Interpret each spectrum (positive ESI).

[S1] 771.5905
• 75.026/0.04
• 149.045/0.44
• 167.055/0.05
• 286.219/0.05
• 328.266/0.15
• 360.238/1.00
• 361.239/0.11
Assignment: Unknown. Retention time: 11.4 min.

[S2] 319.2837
• 57.070/0.30 = C4H9+
• 71.085/0.19 = C5H11+
• 75.026/0.07
• 85.101/0.07 = C6H13+
• 85.886/0.03
• 86.892/0.03
• 89.060/1.00
• 133.086/0.15
• 140.885/0.04
• 150.164/0.04
• 151.097/0.04 = C6H15O4+
• 256.209/0.09
• 280.162/0.04
Assignment: Neutral formula C18H38O4 ([M+H]+); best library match Triethylene Glycol Monododecyl Ether, SMILES CCCCCCCCCCCCOCCOCCOCCO. The spectrum does not place double bonds or branches. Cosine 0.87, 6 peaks. Retention time: 11.6 min.

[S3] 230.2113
• 58.065/1.00 = C3H8N+
• 67.882/0.19
• 75.908/0.14
• 131.976/0.18
• 146.927/0.18
• 212.236/0.20
Assignment: The ion is C13H28NO2+. Estimated probability 0.95. Retention time: 11.6 min.

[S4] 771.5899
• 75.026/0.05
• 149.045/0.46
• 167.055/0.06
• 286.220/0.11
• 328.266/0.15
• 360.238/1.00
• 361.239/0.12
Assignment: Not annotated. Retention time: 11.6 min.

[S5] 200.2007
• 69.070/0.11 = C5H9+
• 74.096/0.09 = C4H12N+
• 77.083/0.04
• 81.070/0.06 = C6H9+
• 88.075/0.07 = C4H10NO+
• 93.070/0.05 = C7H9+
• 95.085/0.08 = C7H11+
• 102.091/0.11 = C5H12NO+
• 109.101/0.06 = C8H13+
• 117.959/0.19
• 121.101/0.06
• 137.964/0.10
• 155.030/0.06
• 158.153/0.88 = C9H20NO+
• 159.157/0.25
• 181.049/0.10
• 182.962/0.06
• 200.200/1.00 = precursor
Assignment: Likely formula C12H25NO ([M+H]+, ion C12H26NO+). Class: Fatty Acyls. Estimated probability 0.95. Retention time: 11.7 min.

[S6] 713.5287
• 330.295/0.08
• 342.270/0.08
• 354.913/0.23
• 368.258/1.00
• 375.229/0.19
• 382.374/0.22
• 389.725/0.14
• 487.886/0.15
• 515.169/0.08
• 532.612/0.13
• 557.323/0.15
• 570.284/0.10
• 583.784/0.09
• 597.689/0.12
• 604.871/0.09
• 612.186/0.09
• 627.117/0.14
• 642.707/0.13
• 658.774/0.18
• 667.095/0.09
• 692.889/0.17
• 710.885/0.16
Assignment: No confident match or formula. Retention time: 11.9 min.

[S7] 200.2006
• 69.070/0.15 = C5H9+
• 74.096/0.07 = C4H12N+
• 95.085/0.11 = C7H11+
• 102.091/0.10 = C5H12NO+
• 117.959/0.16
• 158.154/0.82 = C9H20NO+
• 159.157/0.14
• 165.954/0.08
• 200.201/1.00 = precursor
Assignment: Likely formula C12H25NO ([M+H]+, ion C12H26NO+). Class: Fatty Acyls. Estimated probability 0.96. Retention time: 12.0 min.

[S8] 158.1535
• 57.070/0.02 = C4H9+
• 60.904/0.02
• 75.026/0.08
• 101.135/0.01
• 102.091/0.28 = C5H12NO+
• 117.959/0.02
• 129.995/0.01
• 141.100/0.01
• 158.154/1.00 = precursor
Assignment: The ion is C9H20NO+. Possibly formed in the source. Estimated probability 0.98. Retention time: 12.0 min.

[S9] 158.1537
• 75.026/0.03
• 98.923/0.02
• 102.091/0.23 = C5H12NO+
• 158.154/1.00 = precursor
Assignment: Likely formula C9H19NO ([M+H]+, ion C9H20NO+). Estimated probability 0.92. Retention time: 12.5 min.

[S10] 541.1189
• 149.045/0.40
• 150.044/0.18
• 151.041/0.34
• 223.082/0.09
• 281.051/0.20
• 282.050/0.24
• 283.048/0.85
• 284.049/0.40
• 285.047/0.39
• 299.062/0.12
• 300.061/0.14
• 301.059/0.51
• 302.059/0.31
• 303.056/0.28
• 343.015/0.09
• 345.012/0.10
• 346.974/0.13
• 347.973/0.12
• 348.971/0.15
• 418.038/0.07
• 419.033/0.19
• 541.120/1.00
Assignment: Not annotated. Retention time: 13.5 min.

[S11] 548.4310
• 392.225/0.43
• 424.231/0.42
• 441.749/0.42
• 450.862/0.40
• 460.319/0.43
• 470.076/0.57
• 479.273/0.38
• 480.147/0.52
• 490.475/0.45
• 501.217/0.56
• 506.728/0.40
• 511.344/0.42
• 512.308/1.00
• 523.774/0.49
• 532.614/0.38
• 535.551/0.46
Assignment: No confident match or formula. Retention time: 13.5 min.

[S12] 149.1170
• 59.049/0.48 = C3H7O+
• 59.052/0.07
• 73.065/1.00 = C4H9O+
• 121.029/0.14
Assignment: Likely formula C7H16O3 ([M+H]+, ion C7H17O3+). Class: Organooxygen compounds. Estimated probability 0.98. Retention time: 13.6 min.
Structure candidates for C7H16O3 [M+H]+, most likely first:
21% 1-(1-methoxypropan-2-yloxy)propan-2-ol, COCC(C)OCC(C)O
3% 2-(2-methoxypropoxy)propan-1-ol, COC(C)COC(C)CO
76% something else

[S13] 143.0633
• 69.045/0.63 = C3H5N2+
• 75.026/0.16 = C3H7S+
• 84.081/0.10 = C5H10N+
• 143.064/1.00 = precursor
Assignment: Likely formula C6H10N2S ([M+H]+, ion C6H11N2S+). Estimated probability 0.94. Retention time: 13.9 min.
Structure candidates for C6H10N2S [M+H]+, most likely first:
11% 2-pyrazol-1-ylpropane-2-thiol, CC(C)(S)n1cccn1
5% 3-imidazol-1-ylpropane-1-thiol, SCCCn1ccnc1
5% 1-imidazol-1-ylpropane-2-thiol, CC(S)Cn1ccnc1
79% something else

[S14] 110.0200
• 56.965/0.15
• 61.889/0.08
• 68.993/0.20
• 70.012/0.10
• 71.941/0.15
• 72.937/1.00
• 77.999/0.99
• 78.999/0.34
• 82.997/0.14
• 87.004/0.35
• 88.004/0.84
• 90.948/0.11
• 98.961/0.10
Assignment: Unassigned. Retention time: 14.4 min.

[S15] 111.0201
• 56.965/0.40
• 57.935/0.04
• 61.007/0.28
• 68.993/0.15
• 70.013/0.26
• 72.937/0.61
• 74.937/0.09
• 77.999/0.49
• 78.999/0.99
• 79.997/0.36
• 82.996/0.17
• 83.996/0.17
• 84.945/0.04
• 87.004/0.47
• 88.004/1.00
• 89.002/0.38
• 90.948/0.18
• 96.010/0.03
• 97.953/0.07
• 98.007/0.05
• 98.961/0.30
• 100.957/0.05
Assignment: Not annotated. Retention time: 14.4 min.

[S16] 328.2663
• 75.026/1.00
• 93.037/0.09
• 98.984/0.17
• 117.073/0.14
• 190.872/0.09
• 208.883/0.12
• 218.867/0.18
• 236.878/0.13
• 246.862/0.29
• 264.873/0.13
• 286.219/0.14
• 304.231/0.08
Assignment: No confident match or formula. Retention time: 14.4 min.

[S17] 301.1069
• 137.060/0.51 = C8H9O2+
• 153.055/1.00 = C8H9O3+
• 177.055/0.17 = C10H9O3+
• 219.898/0.07
• 301.104/0.03 = precursor
Assignment: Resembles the [M+H]+ spectrum of Pterocarpin methylether (COc1ccc2c(c1)OCC1c3cc4c(cc3OC21)OCO4, m/z 299.0914); the precursor differs by +H2. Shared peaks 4, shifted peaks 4. Formula C17H16O5, [M+H]+. The link is tentative. Retention time: 14.5 min.

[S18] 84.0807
• 55.054/0.22 = C4H7+
• 56.050/0.27 = C3H6N+
• 56.965/0.25
• 84.081/1.00 = precursor
Assignment: The ion is C5H10N+. Estimated probability 0.95. Retention time: 14.7 min.

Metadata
Organisms in the study include: Aspergillaceae sp., Meruliaceae sp.
MS platform: Q Exactive Plus
This injection: extract: 50/50 methanol/water; material: unwetted wood shavings
Study: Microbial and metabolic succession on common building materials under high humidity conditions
